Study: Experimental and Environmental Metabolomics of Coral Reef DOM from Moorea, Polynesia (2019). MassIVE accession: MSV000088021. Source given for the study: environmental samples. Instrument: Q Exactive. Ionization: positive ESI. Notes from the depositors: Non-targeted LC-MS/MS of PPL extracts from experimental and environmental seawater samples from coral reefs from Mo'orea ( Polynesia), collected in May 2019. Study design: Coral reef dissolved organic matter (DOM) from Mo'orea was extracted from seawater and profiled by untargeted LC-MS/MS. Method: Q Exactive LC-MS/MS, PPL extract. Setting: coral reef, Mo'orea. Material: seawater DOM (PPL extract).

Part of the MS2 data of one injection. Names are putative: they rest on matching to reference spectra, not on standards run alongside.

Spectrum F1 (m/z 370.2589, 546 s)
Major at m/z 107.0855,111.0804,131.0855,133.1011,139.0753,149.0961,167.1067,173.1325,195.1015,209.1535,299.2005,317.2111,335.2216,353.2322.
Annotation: C20H36NO5+; most likely C20H32O5 as [M+NH4]+. No structure assigned. (p = 0.99).
Assigned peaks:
- 353.2322 C20H33O5+ (NH3 lost)
- 335.2216 C20H31O4+ (H2O + NH3 lost)
- 317.2111 C20H29O3+ (2 H2O + NH3 lost)
- 299.2005 C20H27O2+ (H9NO3 lost)
- 209.1535 C13H21O2+
- 195.1015 C11H15O3+
- 173.1325 C13H17+
- 167.1067 C10H15O2+
- 149.0961 C10H13O+
- 139.0753 C8H11O2+
- 133.1011 C10H13+
- 131.0855 C10H11+
- 111.0804 C7H11O+
- 107.0855 C8H11+

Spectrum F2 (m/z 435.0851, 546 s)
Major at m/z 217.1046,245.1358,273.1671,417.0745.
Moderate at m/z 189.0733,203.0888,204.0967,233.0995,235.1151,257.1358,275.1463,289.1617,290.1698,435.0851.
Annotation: Unassigned.

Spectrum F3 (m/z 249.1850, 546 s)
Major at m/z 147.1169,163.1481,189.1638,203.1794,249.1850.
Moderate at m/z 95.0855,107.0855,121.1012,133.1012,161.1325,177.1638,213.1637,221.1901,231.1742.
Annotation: The ion is C16H25O2+. (p = 1.00).
Assigned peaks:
- 249.1850 C16H25O2+ (precursor)
- 231.1742 C16H23O+ (H2O lost)
- 221.1901 C15H25O+ (CO lost)
- 213.1637 C16H21+ (2 H2O lost)
- 203.1794 C15H23+ (CH2O2 lost)
- 189.1638 C14H21+ (C2H4O2 lost)
- 177.1638 C13H21+ (C3H4O2 lost)
- 163.1481 C12H19+ (C4H6O2 lost)
- 161.1325 C12H17+ (C4H8O2 lost)
- 147.1169 C11H15+
- 133.1012 C10H13+
- 121.1012 C9H13+
- 107.0855 C8H11+
- 95.0855 C7H11+

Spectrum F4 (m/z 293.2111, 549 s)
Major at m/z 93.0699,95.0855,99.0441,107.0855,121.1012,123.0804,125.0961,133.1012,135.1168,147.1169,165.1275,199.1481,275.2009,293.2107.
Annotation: The ion is C18H29O3+. (p = 1.00).
Assigned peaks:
- 293.2107 C18H29O3+ (precursor)
- 275.2009 C18H27O2+ (H2O lost)
- 199.1481 C15H19+ (C3H10O3 lost)
- 165.1275 C11H17O+
- 147.1169 C11H15+
- 135.1168 C10H15+
- 133.1012 C10H13+
- 125.0961 C8H13O+
- 121.1012 C9H13+
- 107.0855 C8H11+
- 99.0441 C5H7O2+
- 95.0855 C7H11+
- 93.0699 C7H9+

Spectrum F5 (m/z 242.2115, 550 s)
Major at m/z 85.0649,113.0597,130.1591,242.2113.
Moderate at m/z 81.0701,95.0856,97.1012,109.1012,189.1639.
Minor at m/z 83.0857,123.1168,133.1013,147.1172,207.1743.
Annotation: C14H28NO2+; most likely C14H27NO2 as [M+H]+. No structure assigned. (p = 0.90).
Assigned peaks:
- 242.2113 C14H28NO2+ (precursor)
- 207.1743 C14H23O+ (H2O + NH3 lost)
- 189.1639 C14H21+ (2 H2O + NH3 lost)
- 130.1591 C8H20N+
- 123.1168 C9H15+
- 113.0597 C6H9O2+
- 109.1012 C8H13+
- 97.1012 C7H13+
- 95.0856 C7H11+
- 85.0649 C5H9O+
- 83.0857 C6H11+
- 81.0701 C6H9+

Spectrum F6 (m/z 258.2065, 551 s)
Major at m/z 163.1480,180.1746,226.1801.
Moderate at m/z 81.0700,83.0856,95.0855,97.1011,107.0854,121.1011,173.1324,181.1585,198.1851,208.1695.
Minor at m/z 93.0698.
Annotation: C14H28NO3+; most likely C14H27NO3 as [M+H]+. No structure assigned. (p = 0.99).
Chance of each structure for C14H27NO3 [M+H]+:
- 9% COC(=O)CCCCCCCCCCCC(N)=O (in silico)
- 3% 14-amino-14-oxotetradecanoic acid, NC(=O)CCCCCCCCCCCCC(=O)O (in silico)
- 88% none of these
Assigned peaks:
- 226.1801 C13H24NO2+ (CH4O lost)
- 208.1695 C13H22NO+ (CH6O2 lost)
- 198.1851 C12H24NO+ (C2H4O2 lost)
- 181.1585 C12H21O+ (C2H7NO2 lost)
- 180.1746 C12H22N+ (C2H6O3 lost)
- 173.1324 C13H17+ (CH11NO3 lost)
- 163.1480 C12H19+ (C2H9NO3 lost)
- 121.1011 C9H13+
- 107.0854 C8H11+
- 97.1011 C7H13+
- 95.0855 C7H11+
- 93.0698 C7H9+
- 83.0856 C6H11+
- 81.0700 C6H9+

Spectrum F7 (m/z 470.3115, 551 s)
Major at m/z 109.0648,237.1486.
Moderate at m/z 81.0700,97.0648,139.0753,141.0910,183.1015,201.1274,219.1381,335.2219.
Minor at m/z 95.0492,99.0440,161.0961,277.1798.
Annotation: Best ion formula, uncertain: C25H44NO7+. (p = 0.52).
Assigned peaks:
- 335.2219 C20H31O4+
- 277.1798 C17H25O3+
- 237.1486 C14H21O3+
- 219.1381 C14H19O2+
- 201.1274 C14H17O+
- 183.1015 C10H15O3+
- 161.0961 C11H13O+
- 141.0910 C8H13O2+
- 139.0753 C8H11O2+
- 109.0648 C7H9O+
- 99.0440 C5H7O2+
- 97.0648 C6H9O+
- 95.0492 C6H7O+
- 81.0700 C6H9+

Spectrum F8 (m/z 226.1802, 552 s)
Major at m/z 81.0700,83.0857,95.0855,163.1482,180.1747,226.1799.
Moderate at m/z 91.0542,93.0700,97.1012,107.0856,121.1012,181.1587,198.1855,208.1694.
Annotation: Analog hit: Brassylic acid | O=C(O)CCCCCCCCCCCC(=O)O | [M+H-H2O]+ | delta -0.9840 | +HN -O. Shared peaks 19, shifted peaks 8. Ion formula C13H24NO2+. Treat the relationship as a lead only. Co-elutes with F6, which gives this ion as a fragment: possibly formed in the source.
Assigned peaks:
- 226.1799 C13H24NO2+ (precursor)
- 208.1694 C13H22NO+ (H2O lost)
- 181.1587 C12H21O+ (CH3NO lost)
- 180.1747 C12H22N+ (CH2O2 lost)
- 163.1482 C12H19+ (CH5NO2 lost)
- 121.1012 C9H13+
- 107.0856 C8H11+
- 97.1012 C7H13+
- 95.0855 C7H11+
- 93.0700 C7H9+
- 91.0542 C7H7+
- 83.0857 C6H11+
- 81.0700 C6H9+

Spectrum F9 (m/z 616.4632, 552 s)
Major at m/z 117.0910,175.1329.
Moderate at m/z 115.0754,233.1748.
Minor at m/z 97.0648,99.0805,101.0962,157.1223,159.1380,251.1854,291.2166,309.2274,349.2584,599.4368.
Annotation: PPG (10), CC(O)COC(C)COC(C)COC(C)COC(C)COC(C)COC(C)COC(C)COC(C)COC(C)CO or a close isomer (C30H62O11, [M+NH4]+). Likely class: Organooxygen compounds. (p = 0.95).
Chance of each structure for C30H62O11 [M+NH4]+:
- 48% PPG (10), CC(O)COC(C)COC(C)COC(C)COC(C)COC(C)COC(C)COC(C)COC(C)COC(C)CO
- 10% CC(O)COC(C)COC(C)COC(C)COC(C)COCC(C)OCC(C)OCC(C)OCC(C)OCC(C)O
- 42% none of these
Assigned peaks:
- 233.1748 C12H25O4+
- 175.1329 C9H19O3+
- 117.0910 C6H13O2+
- 115.0754 C6H11O2+
- 99.0805 C6H11O+

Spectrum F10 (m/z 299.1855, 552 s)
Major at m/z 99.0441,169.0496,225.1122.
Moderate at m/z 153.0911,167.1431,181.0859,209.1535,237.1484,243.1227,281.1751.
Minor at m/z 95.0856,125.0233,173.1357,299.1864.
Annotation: The ion is C16H27O5+. (p = 0.97).
Assigned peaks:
- 299.1864 C16H27O5+ (precursor)
- 281.1751 C16H25O4+ (H2O lost)
- 243.1227 C12H19O5+ (C4H8 lost)
- 237.1484 C14H21O3+ (C2H6O2 lost)
- 225.1122 C12H17O4+ (C4H10O lost)
- 209.1535 C13H21O2+ (C3H6O3 lost)
- 181.0859 C10H13O3+
- 169.0496 C8H9O4+
- 167.1431 C11H19O+
- 153.0911 C9H13O2+
- 125.0233 C6H5O3+
- 99.0441 C5H7O2+

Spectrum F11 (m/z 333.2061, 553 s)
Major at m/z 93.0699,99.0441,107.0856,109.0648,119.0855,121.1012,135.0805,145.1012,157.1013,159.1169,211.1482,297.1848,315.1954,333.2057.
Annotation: The ion is C20H29O4+. (p = 0.99).
Assigned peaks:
- 333.2057 C20H29O4+ (precursor)
- 315.1954 C20H27O3+ (H2O lost)
- 297.1848 C20H25O2+ (2 H2O lost)
- 211.1482 C16H19+
- 159.1169 C12H15+
- 157.1013 C12H13+
- 145.1012 C11H13+
- 135.0805 C9H11O+
- 121.1012 C9H13+
- 119.0855 C9H11+
- 109.0648 C7H9O+
- 107.0856 C8H11+
- 99.0441 C5H7O2+
- 93.0699 C7H9+

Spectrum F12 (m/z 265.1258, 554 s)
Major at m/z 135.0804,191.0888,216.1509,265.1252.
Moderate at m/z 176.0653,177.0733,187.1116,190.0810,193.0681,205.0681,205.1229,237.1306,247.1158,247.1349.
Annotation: Best ion formula, uncertain: C15H21O2S+. (p = 0.73).
Assigned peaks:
- 265.1252 C15H21O2S+ (precursor)
- 247.1158 C15H19OS+ (H2O lost)
- 237.1306 C14H21OS+ (CO lost)
- 216.1509 C15H20O+•
- 205.1229 C13H17O2+ (C2H4S lost)
- 205.0681 C12H13OS+ (C3H8O lost)
- 193.0681 C11H13OS+ (C4H8O lost)
- 191.0888 C12H15S+ (C3H6O2 lost)
- 190.0810 C12H14S+•
- 187.1116 C13H15O+ (C2H6OS lost)
- 177.0733 C11H13S+ (C4H8O2 lost)
- 176.0653 C11H12S+•
- 135.0804 C9H11O+

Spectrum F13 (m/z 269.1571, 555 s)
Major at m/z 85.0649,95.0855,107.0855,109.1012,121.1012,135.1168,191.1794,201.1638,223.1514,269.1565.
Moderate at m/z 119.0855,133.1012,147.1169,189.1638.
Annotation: The ion is C15H25O2S+. (p = 0.95).
Assigned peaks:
- 269.1565 C15H25O2S+ (precursor)
- 223.1514 C14H23S+ (CH2O2 lost)
- 201.1638 C15H21+ (H4O2S lost)
- 191.1794 C14H23+ (CH2O2S lost)
- 189.1638 C14H21+ (CH4O2S lost)
- 147.1169 C11H15+
- 135.1168 C10H15+
- 133.1012 C10H13+
- 121.1012 C9H13+
- 119.0855 C9H11+
- 109.1012 C8H13+
- 107.0855 C8H11+
- 95.0855 C7H11+
- 85.0649 C5H9O+

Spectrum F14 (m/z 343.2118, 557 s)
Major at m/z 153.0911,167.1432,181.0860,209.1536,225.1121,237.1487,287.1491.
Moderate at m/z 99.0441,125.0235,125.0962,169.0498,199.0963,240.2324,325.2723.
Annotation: C18H31O6+; most likely C18H30O6 as [M+H]+. No structure assigned. (p = 0.90).
Assigned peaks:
- 287.1491 C14H23O6+ (C4H8 lost)
- 237.1487 C14H21O3+
- 225.1121 C12H17O4+
- 209.1536 C13H21O2+
- 199.0963 C10H15O4+
- 181.0860 C10H13O3+
- 169.0498 C8H9O4+
- 167.1432 C11H19O+
- 153.0911 C9H13O2+
- 125.0962 C8H13O+
- 125.0235 C6H5O3+
- 99.0441 C5H7O2+

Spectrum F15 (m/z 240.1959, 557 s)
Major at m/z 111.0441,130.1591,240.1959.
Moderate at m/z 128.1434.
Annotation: C14H26NO2+; most likely C14H25NO2 as [M+H]+. No structure assigned. (p = 0.92).
Chance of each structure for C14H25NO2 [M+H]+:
- 45% [5-[(octylamino)methyl]furan-2-yl]methanol, CCCCCCCCNCc1ccc(CO)o1
- 24% [5-[(dibutylamino)methyl]furan-2-yl]methanol, CCCCN(CCCC)Cc1ccc(CO)o1
- 4% [5-[[bis(2-methylpropyl)amino]methyl]furan-2-yl]methanol, CC(C)CN(Cc1ccc(CO)o1)CC(C)C
- 27% none of these
Assigned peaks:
- 240.1959 C14H26NO2+ (precursor)
- 130.1591 C8H20N+
- 128.1434 C8H18N+
- 111.0441 C6H7O2+

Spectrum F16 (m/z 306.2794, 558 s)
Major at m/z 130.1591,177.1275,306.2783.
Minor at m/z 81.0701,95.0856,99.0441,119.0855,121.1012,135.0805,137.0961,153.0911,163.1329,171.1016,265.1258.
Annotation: C20H36NO+; most likely C20H35NO as [M+H]+. No structure assigned. (p = 0.84).
Chance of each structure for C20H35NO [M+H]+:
- 38% 2-tert-butyl-6-[(dibutylamino)methyl]-4-methylphenol, CCCCN(CCCC)Cc1cc(C)cc(C(C)(C)C)c1O
- 62% none of these
Assigned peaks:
- 306.2783 C20H36NO+ (precursor)
- 177.1275 C12H17O+
- 137.0961 C9H13O+
- 130.1591 C8H20N+

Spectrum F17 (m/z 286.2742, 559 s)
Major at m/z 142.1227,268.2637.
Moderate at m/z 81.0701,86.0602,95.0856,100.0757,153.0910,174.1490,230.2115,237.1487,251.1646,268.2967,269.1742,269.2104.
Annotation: C17H36NO2+; most likely C17H35NO2 as [M+H]+. No structure assigned. (p = 0.80).
Assigned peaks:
- 268.2637 C17H34NO+ (H2O lost)
- 230.2115 C13H28NO2+ (C4H8 lost)
- 174.1490 C9H20NO2+
- 142.1227 C8H16NO+
- 100.0757 C5H10NO+
- 95.0856 C7H11+
- 86.0602 C4H8NO+
- 81.0701 C6H9+

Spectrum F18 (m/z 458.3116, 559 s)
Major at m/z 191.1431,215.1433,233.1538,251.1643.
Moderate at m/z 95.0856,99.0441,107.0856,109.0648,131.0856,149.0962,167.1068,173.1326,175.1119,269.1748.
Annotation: C24H44NO7+; most likely C24H40O7 as [M+NH4]+. No structure assigned. (p = 0.98).
Assigned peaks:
- 269.1748 C15H25O4+
- 251.1643 C15H23O3+
- 233.1538 C15H21O2+
- 215.1433 C15H19O+
- 191.1431 C13H19O+
- 175.1119 C12H15O+
- 173.1326 C13H17+
- 167.1068 C10H15O2+
- 149.0962 C10H13O+
- 131.0856 C10H11+
- 109.0648 C7H9O+
- 107.0856 C8H11+
- 99.0441 C5H7O2+
- 95.0856 C7H11+

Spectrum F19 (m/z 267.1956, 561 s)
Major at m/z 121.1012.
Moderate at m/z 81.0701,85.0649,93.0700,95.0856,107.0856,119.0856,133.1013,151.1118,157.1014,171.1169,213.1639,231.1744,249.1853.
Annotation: The ion is C16H27O3+. (p = 1.00).
Assigned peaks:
- 249.1853 C16H25O2+ (H2O lost)
- 231.1744 C16H23O+ (2 H2O lost)
- 213.1639 C16H21+ (3 H2O lost)
- 171.1169 C13H15+ (C3H12O3 lost)
- 151.1118 C10H15O+
- 133.1013 C10H13+
- 121.1012 C9H13+
- 119.0856 C9H11+
- 107.0856 C8H11+
- 95.0856 C7H11+
- 93.0700 C7H9+
- 85.0649 C5H9O+
- 81.0701 C6H9+

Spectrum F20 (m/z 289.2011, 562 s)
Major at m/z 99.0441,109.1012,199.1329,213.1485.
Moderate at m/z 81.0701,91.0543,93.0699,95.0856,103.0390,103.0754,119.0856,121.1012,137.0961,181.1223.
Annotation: C15H29O5+; most likely C15H28O5 as [M+H]+. No structure assigned. (p = 0.93).
Assigned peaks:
- 213.1485 C12H21O3+ (C3H8O2 lost)
- 199.1329 C11H19O3+ (C4H10O2 lost)
- 137.0961 C9H13O+
- 121.1012 C9H13+
- 119.0856 C9H11+
- 109.1012 C8H13+
- 103.0754 C5H11O2+
- 103.0390 C4H7O3+
- 99.0441 C5H7O2+
- 95.0856 C7H11+
- 93.0699 C7H9+
- 91.0543 C7H7+
- 81.0701 C6H9+

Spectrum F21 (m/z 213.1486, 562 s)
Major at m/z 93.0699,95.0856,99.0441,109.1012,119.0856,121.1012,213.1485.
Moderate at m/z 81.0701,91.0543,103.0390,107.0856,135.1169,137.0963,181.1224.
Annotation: The ion is C12H21O3+. (p = 1.00).
Assigned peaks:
- 213.1485 C12H21O3+ (precursor)
- 181.1224 C11H17O2+ (CH4O lost)
- 137.0963 C9H13O+ (C3H8O2 lost)
- 135.1169 C10H15+ (C2H6O3 lost)
- 121.1012 C9H13+ (C3H8O3 lost)
- 119.0856 C9H11+ (C3H10O3 lost)
- 109.1012 C8H13+
- 107.0856 C8H11+
- 103.0390 C4H7O3+
- 99.0441 C5H7O2+
- 95.0856 C7H11+
- 93.0699 C7H9+
- 91.0543 C7H7+
- 81.0701 C6H9+

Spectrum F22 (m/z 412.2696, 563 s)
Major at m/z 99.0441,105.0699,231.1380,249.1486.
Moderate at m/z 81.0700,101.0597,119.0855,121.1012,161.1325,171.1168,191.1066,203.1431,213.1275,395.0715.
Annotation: C22H38NO6+; most likely C22H34O6 as [M+NH4]+. No structure assigned. (p = 0.91).
Assigned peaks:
- 249.1486 C15H21O3+
- 213.1275 C15H17O+
- 203.1431 C14H19O+
- 191.1066 C12H15O2+
- 171.1168 C13H15+
- 161.1325 C12H17+
- 121.1012 C9H13+
- 119.0855 C9H11+
- 105.0699 C8H9+
- 101.0597 C5H9O2+
- 99.0441 C5H7O2+
- 81.0700 C6H9+

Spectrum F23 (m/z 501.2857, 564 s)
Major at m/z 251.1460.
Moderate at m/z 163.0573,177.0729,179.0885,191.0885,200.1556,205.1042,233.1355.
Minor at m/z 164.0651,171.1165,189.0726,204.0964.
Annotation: Unknown.

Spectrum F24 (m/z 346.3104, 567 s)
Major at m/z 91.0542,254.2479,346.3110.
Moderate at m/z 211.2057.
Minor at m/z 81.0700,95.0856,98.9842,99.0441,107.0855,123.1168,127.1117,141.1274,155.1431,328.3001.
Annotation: C23H40NO+; most likely C23H40NO as [M]+. No structure assigned. (p = 0.89).
Chance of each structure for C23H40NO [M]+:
- 6% CC(=O)CCCCCCCCCCCC[N+](C)(C)Cc1ccccc1
- 4% CCCCCCCCCCCC(=O)CC[N+](C)(C)Cc1ccccc1 (in silico)
- 3% CCCCCCCCC(=O)CCCCC[N+](C)(C)Cc1ccccc1 (in silico)
- 87% none of these
Assigned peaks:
- 346.3110 C23H40NO+ (precursor)
- 254.2479 C16H32NO+ (C7H8 lost)
- 211.2057 C14H27O+
- 141.1274 C9H17O+
- 91.0542 C7H7+
- 81.0700 C6H9+

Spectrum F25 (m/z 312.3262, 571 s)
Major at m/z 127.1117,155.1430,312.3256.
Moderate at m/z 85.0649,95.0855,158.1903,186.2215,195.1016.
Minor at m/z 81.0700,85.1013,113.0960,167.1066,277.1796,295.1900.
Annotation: The ion is C20H42NO+. May be an in-source fragment. (p = 0.99).
Assigned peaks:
- 312.3256 C20H42NO+ (precursor)
- 186.2215 C12H28N+
- 158.1903 C10H24N+
- 155.1430 C10H19O+
- 127.1117 C8H15O+
- 113.0960 C7H13O+
- 95.0855 C7H11+
- 85.1013 C6H13+
- 85.0649 C5H9O+
- 81.0700 C6H9+

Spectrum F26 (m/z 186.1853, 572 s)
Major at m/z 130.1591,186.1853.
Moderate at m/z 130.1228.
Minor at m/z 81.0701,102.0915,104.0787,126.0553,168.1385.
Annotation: C11H24NO+; most likely C11H23NO as [M+H]+. No structure assigned. Likely class: Carboxylic acids and derivatives. (p = 0.99).
Chance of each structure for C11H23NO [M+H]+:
- 20% N,N-dibutylpropanamide, CCCCN(CCCC)C(=O)CC
- 80% none of these
Assigned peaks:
- 186.1853 C11H24NO+ (precursor)
- 130.1591 C8H20N+ (C3H4O lost)
- 130.1228 C7H16NO+ (C4H8 lost)
- 81.0701 C6H9+

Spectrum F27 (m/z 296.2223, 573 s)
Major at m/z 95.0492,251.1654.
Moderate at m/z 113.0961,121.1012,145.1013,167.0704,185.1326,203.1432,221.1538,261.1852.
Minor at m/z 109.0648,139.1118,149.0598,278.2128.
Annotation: The ion is C17H30NO3+. (p = 1.00).
Assigned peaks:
- 261.1852 C17H25O2+ (H2O + NH3 lost)
- 221.1538 C14H21O2+ (C3H9NO lost)
- 203.1432 C14H19O+ (C3H11NO2 lost)
- 185.1326 C14H17+
- 167.0704 C9H11O3+
- 149.0598 C9H9O2+
- 145.1013 C11H13+
- 139.1118 C9H15O+
- 121.1012 C9H13+
- 113.0961 C7H13O+
- 95.0492 C6H7O+

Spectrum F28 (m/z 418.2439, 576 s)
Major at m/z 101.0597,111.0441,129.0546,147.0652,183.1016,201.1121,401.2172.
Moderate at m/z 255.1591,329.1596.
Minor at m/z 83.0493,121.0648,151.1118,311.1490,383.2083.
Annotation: Tentative: (AA-BD)2 cylic (C20H32O8, [M+NH4]+), O=C1CCCCC(=O)OCCCCOC(=O)CCCCC(=O)OCCCCO1, or a close isomer.
Assigned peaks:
- 401.2172 C20H33O8+ (NH3 lost)
- 255.1591 C14H23O4+
- 201.1121 C10H17O4+
- 183.1016 C10H15O3+
- 147.0652 C6H11O4+
- 129.0546 C6H9O3+
- 111.0441 C6H7O2+
- 101.0597 C5H9O2+
- 83.0493 C5H7O+

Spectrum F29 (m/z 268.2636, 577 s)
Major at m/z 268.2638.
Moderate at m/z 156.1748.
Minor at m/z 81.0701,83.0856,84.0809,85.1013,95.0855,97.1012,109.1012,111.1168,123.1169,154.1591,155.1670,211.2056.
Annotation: The ion is C17H34NO+. (p = 1.00).
Assigned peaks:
- 268.2638 C17H34NO+ (precursor)
- 211.2056 C14H27O+ (C3H7N lost)
- 156.1748 C10H22N+
- 154.1591 C10H20N+
- 123.1169 C9H15+
- 111.1168 C8H15+
- 109.1012 C8H13+
- 97.1012 C7H13+
- 95.0855 C7H11+
- 85.1013 C6H13+
- 84.0809 C5H10N+
- 83.0856 C6H11+
- 81.0701 C6H9+

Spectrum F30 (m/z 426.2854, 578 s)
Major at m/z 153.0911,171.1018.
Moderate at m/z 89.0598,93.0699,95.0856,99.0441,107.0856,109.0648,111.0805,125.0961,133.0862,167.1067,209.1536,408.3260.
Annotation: C23H40NO6+; most likely C23H36O6 as [M+NH4]+. No structure assigned. (p = 0.97).
Assigned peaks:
- 209.1536 C13H21O2+
- 171.1018 C9H15O3+
- 167.1067 C10H15O2+
- 153.0911 C9H13O2+
- 125.0961 C8H13O+
- 111.0805 C7H11O+
- 109.0648 C7H9O+
- 107.0856 C8H11+
- 99.0441 C5H7O2+
- 95.0856 C7H11+
- 93.0699 C7H9+
